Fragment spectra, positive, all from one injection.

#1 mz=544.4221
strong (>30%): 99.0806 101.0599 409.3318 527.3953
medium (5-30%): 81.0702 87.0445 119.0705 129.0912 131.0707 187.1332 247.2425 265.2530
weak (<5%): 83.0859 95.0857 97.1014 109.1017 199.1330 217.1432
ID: Likely formula C30H54O7 ([M+NH4]+, ion C30H58NO7+). Confidence 0.97. Observed at 12.7 min.
Assigned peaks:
  81.0702 = C6H9+
  83.0859 = C6H11+
  87.0445 = C4H7O2+
  99.0806 = C6H11O+
  101.0599 = C5H9O2+
  119.0705 = C5H11O3+
  129.0912 = C7H13O2+
  131.0707 = C6H11O3+
  187.1332 = C10H19O3+
  217.1432 = C11H21O4+
  247.2425 = C18H31+
  265.2530 = C18H33O+
  409.3318 = C25H45O4+ (C5H13NO3 lost)
  527.3953 = C30H55O7+ (NH3 lost)

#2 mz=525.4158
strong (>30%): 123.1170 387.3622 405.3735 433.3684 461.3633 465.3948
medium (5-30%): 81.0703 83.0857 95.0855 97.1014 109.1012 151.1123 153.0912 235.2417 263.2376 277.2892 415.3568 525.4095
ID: Likely formula C31H56O6 ([M+H]+, ion C31H57O6+). Confidence 0.95. Observed at 12.4 min.
Assigned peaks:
  81.0703 = C6H9+
  83.0857 = C6H11+
  95.0855 = C7H11+
  97.1014 = C7H13+
  109.1012 = C8H13+
  153.0912 = C9H13O2+
  235.2417 = C17H31+
  263.2376 = C18H31O+
  277.2892 = C20H37+
  387.3622 = C27H47O+ (C4H10O5 lost)
  405.3735 = C27H49O2+ (C4H8O4 lost)
  415.3568 = C28H47O2+ (C3H10O4 lost)
  433.3684 = C28H49O3+ (C3H8O3 lost)
  461.3633 = C29H49O4+ (C2H8O2 lost)
  465.3948 = C29H53O4+ (C2H4O2 lost)
  525.4095 = C31H57O6+ (precursor)

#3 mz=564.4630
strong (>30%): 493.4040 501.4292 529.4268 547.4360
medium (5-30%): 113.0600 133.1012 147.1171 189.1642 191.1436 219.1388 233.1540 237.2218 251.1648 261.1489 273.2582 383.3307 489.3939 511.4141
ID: Ion formula probably C34H62NO5+. Confidence 0.78. Observed at 12.6 min.
Assigned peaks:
  113.0600 = C6H9O2+
  133.1012 = C10H13+
  147.1171 = C11H15+
  189.1642 = C14H21+
  191.1436 = C13H19O+
  219.1388 = C14H19O2+
  233.1540 = C15H21O2+
  237.2218 = C16H29O+
  251.1648 = C15H23O3+
  261.1489 = C16H21O3+
  273.2582 = C20H33+
  489.3939 = C31H53O4+ (C3H9NO lost)
  493.4040 = C34H53O2+ (H9NO3 lost)
  501.4292 = C33H57O3+ (CH5NO2 lost)
  511.4141 = C34H55O3+ (2 H2O + NH3 lost)
  529.4268 = C34H57O4+ (H2O + NH3 lost)
  547.4360 = C34H59O5+ (NH3 lost)

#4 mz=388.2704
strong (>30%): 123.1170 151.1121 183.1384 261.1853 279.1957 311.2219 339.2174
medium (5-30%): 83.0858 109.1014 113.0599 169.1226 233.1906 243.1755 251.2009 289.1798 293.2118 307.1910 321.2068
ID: Likely formula C20H34O6 ([M+NH4]+, ion C20H38NO6+). Confidence 0.99. Observed at 13.1 min.
Assigned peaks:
  83.0858 = C6H11+
  109.1014 = C8H13+
  113.0599 = C6H9O2+
  169.1226 = C10H17O2+
  183.1384 = C11H19O2+
  243.1755 = C17H23O+ (C3H15NO5 lost)
  251.2009 = C16H27O2+ (C4H11NO4 lost)
  261.1853 = C17H25O2+ (C3H13NO4 lost)
  279.1957 = C17H27O3+ (C3H11NO3 lost)
  289.1798 = C18H25O3+ (C2H13NO3 lost)
  293.2118 = C18H29O3+ (C2H9NO3 lost)
  307.1910 = C18H27O4+ (C2H11NO2 lost)
  311.2219 = C18H31O4+ (C2H7NO2 lost)
  321.2068 = C19H29O4+ (CH9NO2 lost)
  339.2174 = C19H31O5+ (CH7NO lost)

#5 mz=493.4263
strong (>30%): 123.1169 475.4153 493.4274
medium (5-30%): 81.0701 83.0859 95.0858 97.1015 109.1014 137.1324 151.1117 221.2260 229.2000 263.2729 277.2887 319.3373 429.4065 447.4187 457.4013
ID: The ion is C31H57O4+. Confidence 0.94. Observed at 12.9 min.
Assigned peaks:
  81.0701 = C6H9+
  83.0859 = C6H11+
  95.0858 = C7H11+
  97.1015 = C7H13+
  109.1014 = C8H13+
  137.1324 = C10H17+
  221.2260 = C16H29+
  263.2729 = C19H35+
  277.2887 = C20H37+
  319.3373 = C23H43+ (C8H14O4 lost)
  447.4187 = C30H55O2+ (CH2O2 lost)
  475.4153 = C31H55O3+ (H2O lost)
  493.4274 = C31H57O4+ (precursor)

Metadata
Source given for the study: environmental samples
Mass spectrometer: Q Exactive
Sample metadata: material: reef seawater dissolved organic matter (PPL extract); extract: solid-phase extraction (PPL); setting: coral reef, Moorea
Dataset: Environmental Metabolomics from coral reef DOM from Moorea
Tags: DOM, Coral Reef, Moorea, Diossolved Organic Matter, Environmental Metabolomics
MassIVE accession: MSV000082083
